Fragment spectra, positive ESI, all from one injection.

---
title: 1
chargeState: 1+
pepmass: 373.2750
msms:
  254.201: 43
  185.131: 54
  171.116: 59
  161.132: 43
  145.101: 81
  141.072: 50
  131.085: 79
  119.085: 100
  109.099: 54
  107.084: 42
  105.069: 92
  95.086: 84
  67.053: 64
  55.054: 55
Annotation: Ion formula C24H37O3+; adduct and structure open. Likely class: Steroids and steroid derivatives. Estimated probability 0.98. Retention 5.8 min.
Peak assignments: 55.054 C4H7+; 67.053 C5H7+; 95.086 C7H11+; 105.069 C8H9+; 119.085 C9H11+; 131.085 C10H11+; 145.101 C11H13+; 161.132 C12H17+; 171.116 C13H15+; 185.131 C14H17+; 254.201 C19H26+•

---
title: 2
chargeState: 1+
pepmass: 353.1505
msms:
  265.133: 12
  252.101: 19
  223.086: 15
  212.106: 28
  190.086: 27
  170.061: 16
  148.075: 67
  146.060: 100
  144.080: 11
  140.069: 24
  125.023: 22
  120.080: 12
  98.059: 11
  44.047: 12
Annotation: Ion C20H21N2O4+, likely [M+H]+ of C20H20N2O4; structure open. Estimated probability 0.91. Retention 5.9 min.
Peak assignments: 98.059 C5H8NO+; 120.080 C8H10N+; 125.023 C6H5O3+; 140.069 C7H10NO2+; 144.080 C10H10N+; 146.060 C9H8NO+; 148.075 C9H10NO+; 190.086 C11H12NO2+; 212.106 C14H14NO+; 223.086 C14H11N2O+; 252.101 C16H14NO2+; 265.133 C17H17N2O+ (loss of C3H4O3)

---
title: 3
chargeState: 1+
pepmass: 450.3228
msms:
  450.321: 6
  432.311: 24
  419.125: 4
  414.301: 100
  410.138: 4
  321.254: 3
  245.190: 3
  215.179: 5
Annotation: [M+H]+ of C26H43NO5: Glycoursodeoxycholic acid, CC(CCC(=O)NCC(=O)O)C1CCC2C3C(O)CC4CC(O)CCC4(C)C3CCC12C, or an isomer much like it. Likely class: Steroids and steroid derivatives. Estimated probability 0.95. Retention 6.0 min.
Peak assignments: 215.179 C16H23+; 414.301 C26H40NO3+ (loss of 2 H2O); 432.311 C26H42NO4+ (loss of H2O); 450.321 C26H44NO5+ (precursor)

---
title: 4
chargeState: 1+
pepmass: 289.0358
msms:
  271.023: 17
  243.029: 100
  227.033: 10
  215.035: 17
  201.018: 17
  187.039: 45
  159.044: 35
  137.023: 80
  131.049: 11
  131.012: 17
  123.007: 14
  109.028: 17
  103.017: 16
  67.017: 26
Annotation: Ion formula C14H9O7+; adduct and structure open. Estimated probability 1.00. Retention 6.4 min.
Peak assignments: 67.017 C4H3O+; 109.028 C6H5O2+; 137.023 C7H5O3+; 159.044 C10H7O2+; 187.039 C11H7O3+; 227.033 C13H7O4+ (loss of CH2O3); 243.029 C13H7O5+ (loss of CH2O2)

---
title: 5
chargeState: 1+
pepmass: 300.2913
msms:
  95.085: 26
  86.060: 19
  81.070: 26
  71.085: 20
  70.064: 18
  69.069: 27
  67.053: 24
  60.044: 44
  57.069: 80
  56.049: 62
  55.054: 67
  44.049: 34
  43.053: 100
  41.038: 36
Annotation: Ion C18H38NO2+, likely [M+H]+ of C18H37NO2; structure open. Estimated probability 0.89. Retention 7.1 min.
Peak assignments: 41.038 C3H5+; 43.053 C3H7+; 44.049 C2H6N+; 55.054 C4H7+; 56.049 C3H6N+; 57.069 C4H9+; 60.044 C2H6NO+; 67.053 C5H7+; 69.069 C5H9+; 70.064 C4H8N+; 71.085 C5H11+; 81.070 C6H9+; 86.060 C4H8NO+; 95.085 C7H11+

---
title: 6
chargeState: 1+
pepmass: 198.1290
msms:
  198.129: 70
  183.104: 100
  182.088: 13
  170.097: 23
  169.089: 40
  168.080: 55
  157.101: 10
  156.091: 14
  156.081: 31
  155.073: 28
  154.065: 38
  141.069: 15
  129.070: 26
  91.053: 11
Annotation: Not annotated. Retention 7.1 min.

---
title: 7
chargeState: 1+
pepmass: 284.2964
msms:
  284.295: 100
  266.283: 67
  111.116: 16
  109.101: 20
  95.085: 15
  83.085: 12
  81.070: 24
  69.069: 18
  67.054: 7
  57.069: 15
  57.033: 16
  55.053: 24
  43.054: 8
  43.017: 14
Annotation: Ion C18H38NO+, likely [M+H]+ of C18H37NO; structure open. Estimated probability 0.91. Retention 7.3 min.
Peak assignments: 43.017 C2H3O+; 43.054 C3H7+; 55.053 C4H7+; 57.033 C3H5O+; 57.069 C4H9+; 67.054 C5H7+; 69.069 C5H9+; 81.070 C6H9+; 83.085 C6H11+; 95.085 C7H11+; 109.101 C8H13+; 111.116 C8H15+; 266.283 C18H36N+ (loss of H2O); 284.295 C18H38NO+ (precursor)

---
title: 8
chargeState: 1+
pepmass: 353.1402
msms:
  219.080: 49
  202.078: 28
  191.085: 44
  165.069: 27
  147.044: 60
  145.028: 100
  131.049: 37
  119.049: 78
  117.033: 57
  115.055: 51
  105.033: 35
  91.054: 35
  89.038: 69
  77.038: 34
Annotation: Ion C21H21O5+, likely [M+H]+ of C21H20O5; structure open. Estimated probability 0.97. Retention 7.6 min.
Peak assignments: 77.038 C6H5+; 89.038 C7H5+; 91.054 C7H7+; 105.033 C7H5O+; 115.055 C9H7+; 117.033 C8H5O+; 119.049 C8H7O+; 131.049 C9H7O+; 145.028 C9H5O2+; 147.044 C9H7O2+; 165.069 C13H9+; 191.085 C15H11+; 219.080 C16H11O+

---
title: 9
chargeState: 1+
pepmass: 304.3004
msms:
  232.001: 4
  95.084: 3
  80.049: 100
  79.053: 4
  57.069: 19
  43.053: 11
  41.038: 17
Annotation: [M]+ of C21H38N: Cetylpyridinium, CCCCCCCCCCCCCCCC[n+]1ccccc1, or an isomer much like it. Likely class: Pyridines and derivatives. Estimated probability 0.95. Retention 7.8 min.
Peak assignments: 41.038 C3H5+; 43.053 C3H7+; 57.069 C4H9+; 80.049 C5H6N+
Candidates for C21H38N [M]+, with the chance of each: 95% Cetylpyridinium, CCCCCCCCCCCCCCCC[n+]1ccccc1; 5% not listed

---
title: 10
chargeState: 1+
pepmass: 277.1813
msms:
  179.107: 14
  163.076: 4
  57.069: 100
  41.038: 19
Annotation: Ion C17H25O3+, likely [M+H]+ of C17H24O3; structure open. Estimated probability 0.93. Retention 7.8 min.
Peak assignments: 41.038 C3H5+; 57.069 C4H9+; 179.107 C11H15O2+ (loss of C6H10O)
Candidates for C17H24O3 [M+H]+, with the chance of each: 14% (2,6-ditert-butyl-4-formylphenyl) acetate, CC(=O)Oc1c(C(C)(C)C)cc(C=O)cc1C(C)(C)C; 3% 6,8-ditert-butyl-2-hydroxy-2,3-dihydrochromen-4-one, CC(C)(C)c1cc2c(c(C(C)(C)C)c1)OC(O)CC2=O; 83% not listed

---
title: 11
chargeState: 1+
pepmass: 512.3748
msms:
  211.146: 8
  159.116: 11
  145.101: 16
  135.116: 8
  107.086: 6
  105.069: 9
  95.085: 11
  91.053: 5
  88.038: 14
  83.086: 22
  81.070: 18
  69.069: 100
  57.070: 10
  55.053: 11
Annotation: Ion formula C32H50NO4+; adduct and structure open. Likely class: Steroids and steroid derivatives. Estimated probability 0.96. Retention 8.4 min.
Peak assignments: 55.053 C4H7+; 57.070 C4H9+; 69.069 C5H9+; 81.070 C6H9+; 83.086 C6H11+; 88.038 C3H6NO2+; 91.053 C7H7+; 95.085 C7H11+; 105.069 C8H9+; 107.086 C8H11+; 135.116 C10H15+; 145.101 C11H13+; 159.116 C12H15+
Candidates for C32H49NO4 [M+H]+, with the chance of each: 37% 1-(ergostan-3beta-yl)-aspartate, CC(C)C(C)C=CC(C)C1CCC2C3=CC=C4CC(OC(=O)C(N)CC(=O)O)CCC4(C)C3CCC21C; 63% not listed

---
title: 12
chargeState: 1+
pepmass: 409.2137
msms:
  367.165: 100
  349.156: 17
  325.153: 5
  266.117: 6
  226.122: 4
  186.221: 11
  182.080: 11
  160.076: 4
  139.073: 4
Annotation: Ion formula C24H29N2O4+; adduct and structure open. Estimated probability 0.94. Retention 8.6 min.
Peak assignments: 160.076 C10H10NO+; 182.080 C9H12NO3+; 266.117 C17H16NO2+; 325.153 C19H21N2O3+ (loss of C5H8O); 367.165 C21H23N2O4+ (loss of C3H6)

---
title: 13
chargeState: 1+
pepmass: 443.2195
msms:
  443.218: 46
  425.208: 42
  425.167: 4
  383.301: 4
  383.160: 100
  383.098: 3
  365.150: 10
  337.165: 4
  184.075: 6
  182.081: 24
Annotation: Ion formula C24H31N2O6+; adduct and structure open. Estimated probability 0.96. Retention 8.6 min.
Peak assignments: 182.081 C9H12NO3+; 184.075 C12H10NO+; 337.165 C18H25O6+; 365.150 C21H21N2O4+ (loss of C3H10O2); 383.160 C21H23N2O5+ (loss of C3H8O); 425.208 C24H29N2O5+ (loss of H2O); 443.218 C24H31N2O6+ (precursor)

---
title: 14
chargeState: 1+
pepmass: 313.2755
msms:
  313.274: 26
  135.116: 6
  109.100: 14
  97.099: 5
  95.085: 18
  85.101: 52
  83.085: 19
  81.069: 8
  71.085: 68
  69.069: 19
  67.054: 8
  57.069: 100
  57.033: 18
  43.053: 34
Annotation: Ion formula C19H37O3+; adduct and structure open. Likely class: Glycerolipids. Estimated probability 1.00. Retention 8.7 min.
Peak assignments: 43.053 C3H7+; 57.033 C3H5O+; 57.069 C4H9+; 67.054 C5H7+; 69.069 C5H9+; 71.085 C5H11+; 81.069 C6H9+; 83.085 C6H11+; 85.101 C6H13+; 95.085 C7H11+; 109.100 C8H13+; 135.116 C10H15+; 313.274 C19H37O3+ (precursor)

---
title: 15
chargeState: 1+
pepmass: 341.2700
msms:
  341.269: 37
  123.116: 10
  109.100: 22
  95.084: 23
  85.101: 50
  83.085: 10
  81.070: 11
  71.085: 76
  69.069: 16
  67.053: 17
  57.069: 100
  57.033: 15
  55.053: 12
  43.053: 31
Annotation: Ion formula C20H37O4+; adduct and structure open. Estimated probability 0.95. Retention 9.2 min.
Peak assignments: 43.053 C3H7+; 55.053 C4H7+; 57.033 C3H5O+; 57.069 C4H9+; 67.053 C5H7+; 69.069 C5H9+; 71.085 C5H11+; 81.070 C6H9+; 83.085 C6H11+; 85.101 C6H13+; 95.084 C7H11+; 123.116 C9H15+; 341.269 C20H37O4+ (precursor)

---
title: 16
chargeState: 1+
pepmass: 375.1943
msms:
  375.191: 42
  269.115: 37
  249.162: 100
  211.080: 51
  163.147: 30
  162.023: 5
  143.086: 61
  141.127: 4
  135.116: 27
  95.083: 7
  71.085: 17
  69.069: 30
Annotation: Ion formula C23H28NaO3+; adduct and structure open. Another ion of the same compound would help confirm this. Estimated probability 0.94. Retention 9.2 min.
Peak assignments: 69.069 C5H9+; 71.085 C5H11+; 135.116 C10H15+; 141.127 C9H17O+; 143.086 C11H11+; 163.147 C12H19+; 249.162 C19H21+; 269.115 C15H18NaO3+; 375.191 C23H28NaO3+ (precursor)

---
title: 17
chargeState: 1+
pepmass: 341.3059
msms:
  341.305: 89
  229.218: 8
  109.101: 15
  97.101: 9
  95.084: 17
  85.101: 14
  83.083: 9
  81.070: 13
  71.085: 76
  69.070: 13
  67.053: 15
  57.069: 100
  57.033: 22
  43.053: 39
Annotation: Ion formula C21H41O3+; adduct and structure open. Likely class: Glycerolipids. Estimated probability 1.00. Retention 9.3 min.
Peak assignments: 43.053 C3H7+; 57.033 C3H5O+; 57.069 C4H9+; 67.053 C5H7+; 69.070 C5H9+; 71.085 C5H11+; 81.070 C6H9+; 85.101 C6H13+; 97.101 C7H13+; 109.101 C8H13+; 341.305 C21H41O3+ (precursor)

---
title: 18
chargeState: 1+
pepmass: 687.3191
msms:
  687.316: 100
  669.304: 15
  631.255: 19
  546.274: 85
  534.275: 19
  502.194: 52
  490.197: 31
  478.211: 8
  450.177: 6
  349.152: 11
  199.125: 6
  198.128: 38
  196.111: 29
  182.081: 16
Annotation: No confident match or formula. Retention 9.3 min.

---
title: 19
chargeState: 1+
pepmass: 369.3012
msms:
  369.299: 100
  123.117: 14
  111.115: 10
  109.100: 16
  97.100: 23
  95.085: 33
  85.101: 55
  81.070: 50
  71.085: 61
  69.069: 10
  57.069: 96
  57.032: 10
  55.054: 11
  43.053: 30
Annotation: Ion formula C22H41O4+; adduct and structure open. Estimated probability 0.96. Retention 9.7 min.
Peak assignments: 43.053 C3H7+; 55.054 C4H7+; 57.032 C3H5O+; 57.069 C4H9+; 69.069 C5H9+; 71.085 C5H11+; 81.070 C6H9+; 85.101 C6H13+; 95.085 C7H11+; 97.100 C7H13+; 109.100 C8H13+; 111.115 C8H15+; 123.117 C9H15+; 369.299 C22H41O4+ (precursor)
Candidates for C22H40O4 [M+H]+, with the chance of each: 10% [(3S)-2-oxooxolan-3-yl] octadecanoate, CCCCCCCCCCCCCCCCCC(=O)OC1CCOC1=O; 90% not listed

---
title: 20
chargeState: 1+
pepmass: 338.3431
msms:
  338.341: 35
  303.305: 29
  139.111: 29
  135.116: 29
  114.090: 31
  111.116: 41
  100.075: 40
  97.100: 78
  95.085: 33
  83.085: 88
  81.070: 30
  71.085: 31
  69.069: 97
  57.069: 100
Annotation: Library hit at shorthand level: FA 22:1 amide | C22H43NO | [M+H]+. Belongs to fatty acid amide. Retention 9.7 min.
Peak assignments: 57.069 C4H9+; 69.069 C5H9+; 71.085 C5H11+; 81.070 C6H9+; 83.085 C6H11+; 95.085 C7H11+; 97.100 C7H13+; 100.075 C5H10NO+; 111.116 C8H15+; 114.090 C6H12NO+; 135.116 C10H15+; 139.111 C9H15O+; 303.305 C22H39+ (loss of H2O + NH3); 338.341 C22H44NO+ (precursor)

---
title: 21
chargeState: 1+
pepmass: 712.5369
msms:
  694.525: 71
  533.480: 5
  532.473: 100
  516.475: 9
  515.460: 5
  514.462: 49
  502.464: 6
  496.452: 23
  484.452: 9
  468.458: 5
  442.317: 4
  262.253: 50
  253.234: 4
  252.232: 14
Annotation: Lipid HexCer 34:3;O3 (C40H73NO9, [M+H]+); chains and positions are not fixed. Estimated probability 0.96. Retention 9.8 min.
Peak assignments: 252.232 C16H30NO+; 262.253 C18H32N+; 442.317 C24H44NO6+; 484.452 C33H58NO+; 514.462 C34H60NO2+; 515.460 C38H59+; 516.475 C34H62NO2+; 532.473 C34H62NO3+; 694.525 C40H72NO8+ (loss of H2O)

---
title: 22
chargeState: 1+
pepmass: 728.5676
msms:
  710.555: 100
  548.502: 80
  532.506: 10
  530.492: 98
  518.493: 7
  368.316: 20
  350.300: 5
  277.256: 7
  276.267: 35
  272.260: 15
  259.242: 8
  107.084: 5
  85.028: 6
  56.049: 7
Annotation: Ion C41H78NO9+, likely [M+H]+ of C41H77NO9; structure open. Likely class: Sphingolipids. Estimated probability 0.93. Retention 10.0 min.
Peak assignments: 56.049 C3H6N+; 85.028 C4H5O2+; 107.084 C8H11+; 259.242 C19H31+; 276.267 C19H34N+; 368.316 C22H42NO3+; 518.493 C34H64NO2+; 530.492 C35H64NO2+; 532.506 C35H66NO2+; 548.502 C35H66NO3+; 710.555 C41H76NO8+ (loss of H2O)

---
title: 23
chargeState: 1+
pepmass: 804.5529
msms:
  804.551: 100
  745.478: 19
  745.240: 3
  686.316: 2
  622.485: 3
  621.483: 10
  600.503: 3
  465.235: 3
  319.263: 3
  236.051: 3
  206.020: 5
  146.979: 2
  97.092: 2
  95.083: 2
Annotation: Ion C44H80NNaO8P+, likely [M+Na]+ of C44H80NO8P; structure open. Likely class: Glycerophospholipids. Estimated probability 0.93. Retention 10.3 min.
Peak assignments: 319.263 C21H35O2+; 465.235 C23H39NaO6P+; 745.478 C41H71NaO8P+ (loss of C3H9N); 804.551 C44H80NNaO8P+ (precursor)

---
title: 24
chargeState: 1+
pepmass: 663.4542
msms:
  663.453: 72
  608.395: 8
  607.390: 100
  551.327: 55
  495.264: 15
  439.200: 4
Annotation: Level 3: C42H63O4P | [M+H]+ | Tris(2,4-di-tert-butylphenyl)phosphate or isomer | CC(C)(C)c1ccc(OP(=O)(Oc2ccc(C(C)(C)C)cc2C(C)(C)C)Oc2ccc(C(C)(C)C)cc2C(C)(C)C)c(C(C)(C)C)c1. Class: Organic acids and derivatives > Organic phosphoric acids and derivatives. Retention 11.1 min.
Peak assignments: 439.200 C26H32O4P+; 495.264 C30H40O4P+; 551.327 C34H48O4P+; 607.390 C38H56O4P+ (loss of C4H8); 663.453 C42H64O4P+ (precursor)

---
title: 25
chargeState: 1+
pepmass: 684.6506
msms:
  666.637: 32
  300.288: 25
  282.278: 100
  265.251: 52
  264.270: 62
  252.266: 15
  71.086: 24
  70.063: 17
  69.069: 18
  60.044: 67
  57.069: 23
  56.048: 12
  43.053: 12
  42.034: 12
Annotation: Ion C42H86NO5+, likely [M+H]+ of C42H85NO5; structure open. Likely class: Sphingolipids. Estimated probability 0.95. Retention 11.3 min.
Peak assignments: 42.034 C2H4N+; 56.048 C3H6N+; 57.069 C4H9+; 60.044 C2H6NO+; 69.069 C5H9+; 71.086 C5H11+; 265.251 C18H33O+; 282.278 C18H36NO+; 300.288 C18H38NO2+; 666.637 C42H84NO4+ (loss of H2O)

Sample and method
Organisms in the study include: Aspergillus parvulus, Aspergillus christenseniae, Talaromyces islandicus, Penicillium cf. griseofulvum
Acquired on: 6545 Q-TOF LC/MS
Study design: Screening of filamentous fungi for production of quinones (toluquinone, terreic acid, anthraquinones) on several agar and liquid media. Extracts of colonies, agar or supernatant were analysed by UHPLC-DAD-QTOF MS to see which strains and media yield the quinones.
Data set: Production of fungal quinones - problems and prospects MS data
